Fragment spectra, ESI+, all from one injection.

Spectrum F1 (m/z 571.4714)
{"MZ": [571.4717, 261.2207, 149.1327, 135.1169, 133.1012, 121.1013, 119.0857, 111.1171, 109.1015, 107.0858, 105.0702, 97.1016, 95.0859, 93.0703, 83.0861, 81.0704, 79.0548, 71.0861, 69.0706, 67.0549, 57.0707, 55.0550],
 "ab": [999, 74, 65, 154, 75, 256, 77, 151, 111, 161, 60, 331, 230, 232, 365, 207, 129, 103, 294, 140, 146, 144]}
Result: The ion is C37H63O4+. Retention time: 448 s.

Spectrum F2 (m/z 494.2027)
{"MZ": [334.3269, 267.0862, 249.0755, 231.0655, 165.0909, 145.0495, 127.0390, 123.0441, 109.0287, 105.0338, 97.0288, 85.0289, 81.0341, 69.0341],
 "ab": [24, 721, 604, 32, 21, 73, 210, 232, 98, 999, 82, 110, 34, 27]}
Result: Likely formula C24H28O10 ([M+NH4]+, ion C24H32NO10+). Retention time: 354 s.

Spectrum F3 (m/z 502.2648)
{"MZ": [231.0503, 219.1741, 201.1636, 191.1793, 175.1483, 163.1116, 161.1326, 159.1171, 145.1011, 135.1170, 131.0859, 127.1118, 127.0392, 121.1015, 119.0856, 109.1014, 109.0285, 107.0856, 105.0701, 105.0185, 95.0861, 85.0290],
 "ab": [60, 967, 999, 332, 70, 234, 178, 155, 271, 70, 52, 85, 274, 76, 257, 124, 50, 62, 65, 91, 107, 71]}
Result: Likely formula C24H36O10 ([M+NH4]+, ion C24H40NO10+). Likely class: Prenol lipids. Retention time: 377 s.

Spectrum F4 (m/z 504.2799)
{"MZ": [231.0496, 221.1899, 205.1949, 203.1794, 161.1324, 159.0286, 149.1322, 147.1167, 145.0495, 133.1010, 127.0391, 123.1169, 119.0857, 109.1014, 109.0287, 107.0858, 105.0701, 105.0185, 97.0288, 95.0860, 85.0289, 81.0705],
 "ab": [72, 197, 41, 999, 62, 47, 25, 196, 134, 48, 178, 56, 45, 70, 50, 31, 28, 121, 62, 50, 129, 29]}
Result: Likely formula C24H38O10 ([M+NH4]+, ion C24H42NO10+). Retention time: 352 s.

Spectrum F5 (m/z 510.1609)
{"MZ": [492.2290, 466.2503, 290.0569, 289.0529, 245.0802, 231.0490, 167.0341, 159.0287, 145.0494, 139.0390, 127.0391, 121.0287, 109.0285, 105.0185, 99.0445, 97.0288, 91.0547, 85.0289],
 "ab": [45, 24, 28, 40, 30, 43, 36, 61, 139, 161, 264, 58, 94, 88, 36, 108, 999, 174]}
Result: Likely formula C23H24O12 ([M+NH4]+, ion C23H28NO12+). Retention time: 366 s.

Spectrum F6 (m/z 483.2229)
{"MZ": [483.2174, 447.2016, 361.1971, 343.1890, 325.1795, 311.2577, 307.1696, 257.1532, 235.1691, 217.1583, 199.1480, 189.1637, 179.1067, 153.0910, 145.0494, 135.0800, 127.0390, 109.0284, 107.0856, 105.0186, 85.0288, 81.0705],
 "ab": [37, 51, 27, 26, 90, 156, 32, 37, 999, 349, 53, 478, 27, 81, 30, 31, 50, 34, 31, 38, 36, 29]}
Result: The ion is C24H35O10+. Likely class: Prenol lipids. Retention time: 373 s.

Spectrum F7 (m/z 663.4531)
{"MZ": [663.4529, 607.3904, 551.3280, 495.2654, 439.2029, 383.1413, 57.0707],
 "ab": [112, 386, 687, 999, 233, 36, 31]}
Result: Level 2: Tris(2,4-di-tert-butylphenyl)phosphate | C42H63O4P | [M+H]+ | CC(C)(C)c1ccc(OP(=O)(Oc2ccc(C(C)(C)C)cc2C(C)(C)C)Oc2ccc(C(C)(C)C)cc2C(C)(C)C)c(C(C)(C)C)c1. Retention time: 470 s.

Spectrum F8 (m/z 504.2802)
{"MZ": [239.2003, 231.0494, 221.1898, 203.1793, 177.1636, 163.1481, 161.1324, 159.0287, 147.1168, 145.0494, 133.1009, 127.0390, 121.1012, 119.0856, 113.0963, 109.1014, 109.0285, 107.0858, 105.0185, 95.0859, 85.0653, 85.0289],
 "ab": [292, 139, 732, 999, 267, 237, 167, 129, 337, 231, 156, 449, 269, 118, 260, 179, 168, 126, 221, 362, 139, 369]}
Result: Likely formula C24H38O10 ([M+NH4]+, ion C24H42NO10+). Retention time: 383 s.

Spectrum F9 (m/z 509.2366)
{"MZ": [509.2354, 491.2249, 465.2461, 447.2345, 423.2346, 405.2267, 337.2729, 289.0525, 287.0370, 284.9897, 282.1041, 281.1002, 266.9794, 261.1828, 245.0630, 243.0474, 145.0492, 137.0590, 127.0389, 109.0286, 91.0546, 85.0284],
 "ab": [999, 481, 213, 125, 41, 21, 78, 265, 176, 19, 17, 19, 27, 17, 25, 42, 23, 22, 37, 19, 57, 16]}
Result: Likely formula C24H38O10 ([M+Na]+, ion C24H38NaO10+). Retention time: 363 s.

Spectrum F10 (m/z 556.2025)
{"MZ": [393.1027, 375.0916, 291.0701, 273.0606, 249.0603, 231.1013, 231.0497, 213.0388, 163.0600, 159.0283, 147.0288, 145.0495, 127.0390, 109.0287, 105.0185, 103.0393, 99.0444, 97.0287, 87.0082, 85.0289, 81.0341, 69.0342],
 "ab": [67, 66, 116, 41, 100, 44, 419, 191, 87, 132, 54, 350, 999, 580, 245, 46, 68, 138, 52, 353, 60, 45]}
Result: Likely formula C25H30O13 ([M+NH4]+, ion C25H34NO13+). Retention time: 376 s.

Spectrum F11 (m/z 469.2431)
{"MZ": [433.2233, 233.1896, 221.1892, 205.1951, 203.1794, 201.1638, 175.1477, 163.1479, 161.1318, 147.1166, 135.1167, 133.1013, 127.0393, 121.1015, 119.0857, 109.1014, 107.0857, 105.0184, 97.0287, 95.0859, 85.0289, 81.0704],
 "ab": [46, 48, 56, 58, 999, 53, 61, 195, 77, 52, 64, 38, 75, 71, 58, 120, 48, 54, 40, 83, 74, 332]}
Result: The ion is C24H37O9+. Retention time: 396 s.

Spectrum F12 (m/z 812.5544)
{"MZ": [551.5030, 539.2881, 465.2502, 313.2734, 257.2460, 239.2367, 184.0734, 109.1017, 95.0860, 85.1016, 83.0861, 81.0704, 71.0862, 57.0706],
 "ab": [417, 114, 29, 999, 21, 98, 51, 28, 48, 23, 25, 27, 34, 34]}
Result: Fragments are those of a sulfoquinovosyldiacylglycerol. Mass fits SQDG 16:0_16:0, C41H78O12S, as [M+NH4]+. Retention time: 436 s.

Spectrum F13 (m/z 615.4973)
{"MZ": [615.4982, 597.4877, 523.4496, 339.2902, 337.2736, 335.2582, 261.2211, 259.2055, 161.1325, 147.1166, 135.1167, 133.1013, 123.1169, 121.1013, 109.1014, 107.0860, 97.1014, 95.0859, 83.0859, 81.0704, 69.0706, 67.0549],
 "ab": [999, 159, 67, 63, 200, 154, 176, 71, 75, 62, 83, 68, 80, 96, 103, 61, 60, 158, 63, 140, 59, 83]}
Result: Likely formula C39H66O5 ([M+H]+, ion C39H67O5+). Likely class: Glycerolipids. Retention time: 480 s.

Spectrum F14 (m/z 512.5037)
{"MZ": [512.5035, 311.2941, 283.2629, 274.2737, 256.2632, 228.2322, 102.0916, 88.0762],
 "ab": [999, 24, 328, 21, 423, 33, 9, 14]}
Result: The ion is C32H66NO3+. Retention time: 491 s.

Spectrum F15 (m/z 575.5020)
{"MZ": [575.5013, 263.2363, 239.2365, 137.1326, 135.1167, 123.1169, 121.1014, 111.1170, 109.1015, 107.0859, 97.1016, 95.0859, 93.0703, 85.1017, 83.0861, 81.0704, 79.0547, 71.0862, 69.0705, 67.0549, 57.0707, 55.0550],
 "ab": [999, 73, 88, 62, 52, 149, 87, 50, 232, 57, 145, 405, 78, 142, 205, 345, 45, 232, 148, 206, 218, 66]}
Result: Likely formula C37H68O5 ([M+H-H2O]+, ion C37H67O4+). Retention time: 448 s.

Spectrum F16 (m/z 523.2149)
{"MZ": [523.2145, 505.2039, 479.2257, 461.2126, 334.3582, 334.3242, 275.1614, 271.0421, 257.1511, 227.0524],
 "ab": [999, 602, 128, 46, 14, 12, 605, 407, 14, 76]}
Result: Likely formula C24H36O11 ([M+Na]+, ion C24H36NaO11+). Retention time: 373 s.

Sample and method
Source: Tanacetum parthenium
Instrument: Orbitrap Fusion
Study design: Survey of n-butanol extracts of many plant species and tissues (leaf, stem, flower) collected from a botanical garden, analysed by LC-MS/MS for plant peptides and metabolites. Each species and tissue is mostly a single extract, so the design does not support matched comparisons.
Setting: botanical garden, adult live plants
Material: flower
Title: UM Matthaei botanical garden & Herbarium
Keywords: Plant peptides
